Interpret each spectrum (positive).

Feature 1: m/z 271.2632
++++ [50-100%]:
271.263 [C17H35O2+ (precursor)]
+++ [20-50%]:
229.216 [C14H29O2+ loss of C3H6]
++ [5-20%]:
57.070 [C4H9+] 69.070 [C5H9+] 71.086 [C5H11+] 81.070 [C6H9+ loss of C11H26O2] 85.101 [C6H13+ loss of C11H22O2] 103.076 [C5H11O2+ loss of C12H24] 117.091 [C6H13O2+ loss of C11H22] 145.123 [C8H17O2+ loss of C9H18] 197.039 220.017 227.050 229.045
+ [0-5%]:
55.055 [C4H7+] 115.075 [C6H11O2+ loss of C11H24] 199.055 242.766
-> Likely formula C17H34O2 ([M+H]+, ion C17H35O2+). (p = 0.99). Retention time: 12.8 min.

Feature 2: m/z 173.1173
++++ [50-100%]:
67.054 [C5H7+ loss of C4H10O3] 95.086 [C7H11+ loss of C2H6O3] 109.101 [C8H13+ loss of CH2O2 + H2O]
+++ [20-50%]:
71.049 [C4H7O+ loss of C5H10O2] 89.060 [C4H9O2+ loss of C5H8O] 95.049 [C6H7O+ loss of C3H10O2] 113.060 [C6H9O2+ loss of C3H8O] 117.091 [C6H13O2+ loss of C3H4O] 127.112 [C8H15O+ loss of CH2O2] 137.096 [C9H13O+ loss of 2 H2O] 149.962 155.070 155.107 [C9H15O2+ loss of H2O] 167.972
++ [5-20%]:
69.070 [C5H9+ loss of C4H8O3] 85.065 [C5H9O+ loss of C4H8O2] 127.075 [C7H11O2+ loss of C2H6O] 173.118 [C9H17O3+ (precursor)]
-> Composition C9H17O3+; not identified further. (p = 0.99). Retention time: 12.8 min.

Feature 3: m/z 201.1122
++++ [50-100%]:
101.060 [C5H9O2+ loss of C5H8O2] 111.044 [C6H7O2+ loss of C4H10O2] 129.055 [C6H9O3+ loss of C4H8O] 147.065 [C6H11O4+ loss of C4H6] 155.975 177.957
+++ [20-50%]:
55.055 [C4H7+ loss of C6H10O4] 57.070 [C4H9+ loss of C6H8O4] 81.070 [C6H9+ loss of C4H8O4] 95.086 [C7H11+ loss of C3H6O4] 108.044 109.101 [C8H13+ loss of C2H4O4] 123.080 [C8H11O+ loss of C2H6O3] 156.983 201.112 [C10H17O4+ (precursor)]
++ [5-20%]:
83.049 [C5H7O+ loss of C5H10O3] 89.060 [C4H9O2+ loss of C6H8O2] 141.091 [C8H13O2+ loss of C2H4O2]
-> Composition C10H17O4+; not identified further. (p = 0.99). Retention time: 12.8 min.

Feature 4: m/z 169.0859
++++ [50-100%]:
107.086 [C8H11+ loss of CH2O3] 151.112
+++ [20-50%]:
81.070 [C6H9+ loss of C3H4O3] 109.065 [C7H9O+ loss of C2H4O2] 109.101 123.117
++ [5-20%]:
67.054 [C5H7+ loss of C4H6O3] 93.070 [C7H9+ loss of C2H4O3] 95.086 [C7H11+ loss of C2H2O3] 105.070 [C8H9+ loss of CH2O2 + H2O] 123.081 [C8H11O+ loss of CH2O2] 133.101 151.076 [C9H11O2+ loss of H2O] 169.086 [C9H13O3+ (precursor)]
+ [0-5%]:
111.081 [C7H11O+ loss of C2H2O2]
-> Likely formula C9H12O3 ([M+H]+, ion C9H13O3+). (p = 0.92). Retention time: 12.8 min.

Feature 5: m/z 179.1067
++++ [50-100%]:
161.096 [C11H13O+ loss of H2O] 179.107 [C11H15O2+ (precursor)]
+++ [20-50%]:
59.049 [C3H7O+ loss of C8H8O] 119.086 [C9H11+ loss of C2H4O2]
++ [5-20%]:
73.028 [C3H5O2+ loss of C8H10] 95.086 [C7H11+ loss of C4H4O2] 105.034 [C7H5O+ loss of C4H10O] 109.101 [C8H13+ loss of C3H2O2] 121.065 [C8H9O+ loss of C3H6O] 121.101 [C9H13+ loss of C2H2O2] 123.117 [C9H15+ loss of C2O2] 133.065 [C9H9O+ loss of C2H6O] 133.101 [C10H13+ loss of CH2O2] 137.060 [C8H9O2+ loss of C3H6] 137.096 [C9H13O+ loss of C2H2O] 151.018 161.060 161.132
-> Composition C11H15O2+; not identified further. (p = 1.00). Retention time: 12.9 min.

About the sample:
Method: laboratory 24
Run type: pooled QC
Study: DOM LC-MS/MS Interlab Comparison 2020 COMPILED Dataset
